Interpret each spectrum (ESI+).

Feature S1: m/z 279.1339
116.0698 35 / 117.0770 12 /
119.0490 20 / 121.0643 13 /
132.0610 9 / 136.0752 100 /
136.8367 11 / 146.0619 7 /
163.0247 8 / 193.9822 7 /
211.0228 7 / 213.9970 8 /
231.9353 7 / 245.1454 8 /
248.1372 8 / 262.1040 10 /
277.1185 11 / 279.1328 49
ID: Likely formula C14H18N2O4 ([M+H]+, ion C14H19N2O4+). Class: Carboxylic acids and derivatives. Confidence 0.94. Observed at 109 s.
Fragment ions: 116.0698 C5H10NO2+; 119.0490 C8H7O+; 121.0643 C8H9O+; 136.0752 C8H10NO+; 279.1328 C14H19N2O4+ (precursor)

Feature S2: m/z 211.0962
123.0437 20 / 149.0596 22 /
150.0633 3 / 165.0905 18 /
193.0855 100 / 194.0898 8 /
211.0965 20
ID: Likely formula C11H14O4 ([M+H]+, ion C11H15O4+). Confidence 1.00. Observed at 171 s.
Fragment ions: 123.0437 C7H7O2+; 149.0596 C9H9O2+; 165.0905 C10H13O2+; 193.0855 C11H13O3+; 211.0965 C11H15O4+ (precursor)
Chance of each structure for C11H14O4 [M+H]+: O=C(O)CCCCc1cc(O)cc(O)c1 (42%); 5-34DiHydroxyPhenylValeric acid, O=C(O)CCCCc1ccc(O)c(O)c1 (8%); other (50%)

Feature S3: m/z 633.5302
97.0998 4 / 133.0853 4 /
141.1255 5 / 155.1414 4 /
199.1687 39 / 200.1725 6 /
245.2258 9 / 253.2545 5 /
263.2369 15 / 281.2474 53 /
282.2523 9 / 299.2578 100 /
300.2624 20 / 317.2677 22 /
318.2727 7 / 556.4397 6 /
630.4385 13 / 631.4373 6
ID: Composition C36H73O8+; not identified further. Class: Fatty Acyls. Confidence 1.00. Observed at 337 s.
Fragment ions: 199.1687 C12H23O2+; 245.2258 C18H29+; 263.2369 C18H31O+; 281.2474 C18H33O2+; 299.2578 C18H35O3+; 317.2677 C18H37O4+

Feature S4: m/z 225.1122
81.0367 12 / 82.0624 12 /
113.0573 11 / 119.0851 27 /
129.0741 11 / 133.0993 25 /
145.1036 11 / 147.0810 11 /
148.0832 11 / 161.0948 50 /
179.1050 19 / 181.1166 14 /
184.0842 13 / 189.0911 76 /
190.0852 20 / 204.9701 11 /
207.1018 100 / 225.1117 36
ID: Composition C12H17O4+; not identified further. Confidence 0.99. Observed at 167 s.
Fragment ions: 119.0851 C9H11+; 147.0810 C10H11O+; 161.0948 C11H13O+; 189.0911 C12H13O2+; 207.1018 C12H15O3+; 225.1117 C12H17O4+ (precursor)

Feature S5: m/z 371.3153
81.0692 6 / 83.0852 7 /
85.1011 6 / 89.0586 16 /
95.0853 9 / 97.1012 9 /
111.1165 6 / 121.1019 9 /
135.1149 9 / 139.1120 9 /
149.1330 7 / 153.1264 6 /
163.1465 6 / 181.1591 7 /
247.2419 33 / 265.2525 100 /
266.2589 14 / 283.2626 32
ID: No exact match. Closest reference: MG 18:1 ([M+H]+ 357.2999), shifted by +14.0157 (+CH2). Likely C22H42O4, observed as [M+H]+. Probably one more CH2 (methylated form or homolog); the site is not known. The scaffold is a hypothesis. Observed at 468 s.
Fragment ions: 81.0692 C6H9+; 83.0852 C6H11+; 85.1011 C6H13+; 95.0853 C7H11+; 97.1012 C7H13+; 111.1165 C8H15+; 139.1120 C9H15O+; 149.1330 C11H17+; 153.1264 C10H17O+; 181.1591 C12H21O+; 265.2525 C18H33O+; 283.2626 C18H35O2+

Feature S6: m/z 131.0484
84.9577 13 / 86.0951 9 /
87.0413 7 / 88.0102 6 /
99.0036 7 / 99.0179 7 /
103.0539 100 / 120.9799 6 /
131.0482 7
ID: Composition C9H7O+; not identified further. Confidence 1.00. Observed at 48 s.
Fragment ions: 103.0539 C8H7+; 131.0482 C9H7O+ (precursor)
Chance of each structure for C9H8O2 [M+H-H2O]+: Cinnamic acid, O=C(O)C=Cc1ccccc1 (30%); other (70%)

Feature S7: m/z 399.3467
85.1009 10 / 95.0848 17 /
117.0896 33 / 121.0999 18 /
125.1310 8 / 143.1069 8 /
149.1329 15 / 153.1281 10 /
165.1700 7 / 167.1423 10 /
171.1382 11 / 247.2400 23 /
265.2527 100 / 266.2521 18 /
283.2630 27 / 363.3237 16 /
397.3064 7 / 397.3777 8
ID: Likely formula C24H46O4 ([M+H]+, ion C24H47O4+). Class: Fatty Acyls. Confidence 0.95. Observed at 496 s.
Fragment ions: 85.1009 C6H13+; 95.0848 C7H11+; 121.0999 C9H13+; 143.1069 C8H15O2+; 149.1329 C11H17+; 167.1423 C11H19O+; 171.1382 C10H19O2+; 265.2527 C18H33O+; 283.2630 C18H35O2+; 363.3237 C24H43O2+
Chance of each structure for C24H46O4 [M+H]+: 9-hexanoyloxyoctadecanoic acid, CCCCCCCCCC(CCCCCCCC(=O)O)OC(=O)CCCCC (13%); 12-hexanoyloxyoctadecanoic acid, CCCCCCC(CCCCCCCCCCC(=O)O)OC(=O)CCCCC (9%); 2,2-bis(hydroxymethyl)butyl (Z)-octadec-9-enoate, CCCCCCCCC=CCCCCCCCC(=O)OCC(CC)(CO)CO (3%); other (75%)

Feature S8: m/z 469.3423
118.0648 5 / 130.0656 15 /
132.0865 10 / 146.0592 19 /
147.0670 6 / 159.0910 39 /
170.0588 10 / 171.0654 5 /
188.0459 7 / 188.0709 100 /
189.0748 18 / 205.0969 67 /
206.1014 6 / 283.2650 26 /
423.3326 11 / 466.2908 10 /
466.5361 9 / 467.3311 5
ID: Likely formula C29H44N2O3 ([M+H]+, ion C29H45N2O3+). Class: Carboxylic acids and derivatives. Confidence 0.93. Observed at 445 s.
Fragment ions: 118.0648 C8H8N+; 130.0656 C9H8N+; 146.0592 C9H8NO+; 159.0910 C10H11N2+; 170.0588 C11H8NO+; 188.0709 C11H10NO2+; 205.0969 C11H13N2O2+

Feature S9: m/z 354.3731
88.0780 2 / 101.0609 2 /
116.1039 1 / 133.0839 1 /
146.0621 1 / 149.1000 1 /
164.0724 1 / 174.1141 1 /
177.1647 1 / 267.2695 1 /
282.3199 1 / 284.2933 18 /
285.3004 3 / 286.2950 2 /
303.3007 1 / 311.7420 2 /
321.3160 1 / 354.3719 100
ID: Likely formula C23H47NO ([M+H]+, ion C23H48NO+). Confidence 0.93. Observed at 520 s.
Fragment ions: 284.2933 C18H38NO+; 354.3719 C23H48NO+ (precursor)

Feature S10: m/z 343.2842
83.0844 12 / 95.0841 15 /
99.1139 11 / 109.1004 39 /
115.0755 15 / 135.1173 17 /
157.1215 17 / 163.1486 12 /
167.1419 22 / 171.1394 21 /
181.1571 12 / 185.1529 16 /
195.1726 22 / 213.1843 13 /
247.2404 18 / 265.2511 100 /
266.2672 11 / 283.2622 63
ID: Composition C20H39O4+; not identified further. Confidence 0.97. Observed at 435 s.
Fragment ions: 83.0844 C6H11+; 109.1004 C8H13+; 115.0755 C6H11O2+; 135.1173 C10H15+; 157.1215 C9H17O2+; 163.1486 C12H19+; 167.1419 C11H19O+; 185.1529 C11H21O2+; 213.1843 C13H25O2+; 265.2511 C18H33O+; 283.2622 C18H35O2+

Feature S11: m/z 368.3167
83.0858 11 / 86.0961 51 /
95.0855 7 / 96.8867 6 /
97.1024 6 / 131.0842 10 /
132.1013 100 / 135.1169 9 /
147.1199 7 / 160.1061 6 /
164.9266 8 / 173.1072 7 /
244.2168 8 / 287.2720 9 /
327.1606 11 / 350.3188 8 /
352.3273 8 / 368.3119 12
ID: Composition C22H42NO3+; not identified further. Class: Carboxylic acids and derivatives. Confidence 0.97. Observed at 426 s.
Fragment ions: 83.0858 C6H11+; 86.0961 C5H12N+; 95.0855 C7H11+; 132.1013 C6H14NO2+; 135.1169 C10H15+; 287.2720 C21H35+; 368.3119 C22H42NO3+ (precursor)

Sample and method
Organism: Homo sapiens
MS platform: maXis impact HD
Preparation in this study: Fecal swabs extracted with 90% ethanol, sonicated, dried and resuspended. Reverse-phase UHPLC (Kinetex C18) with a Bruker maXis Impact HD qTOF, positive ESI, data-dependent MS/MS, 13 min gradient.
Extract: 90% ethanol-water
Material: stool (fecal swab)
Method: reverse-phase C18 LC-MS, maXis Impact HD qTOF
Study: American Gut Phase 1 - Metabolomics
Keywords: human, stool, fecal, metabolome
MassIVE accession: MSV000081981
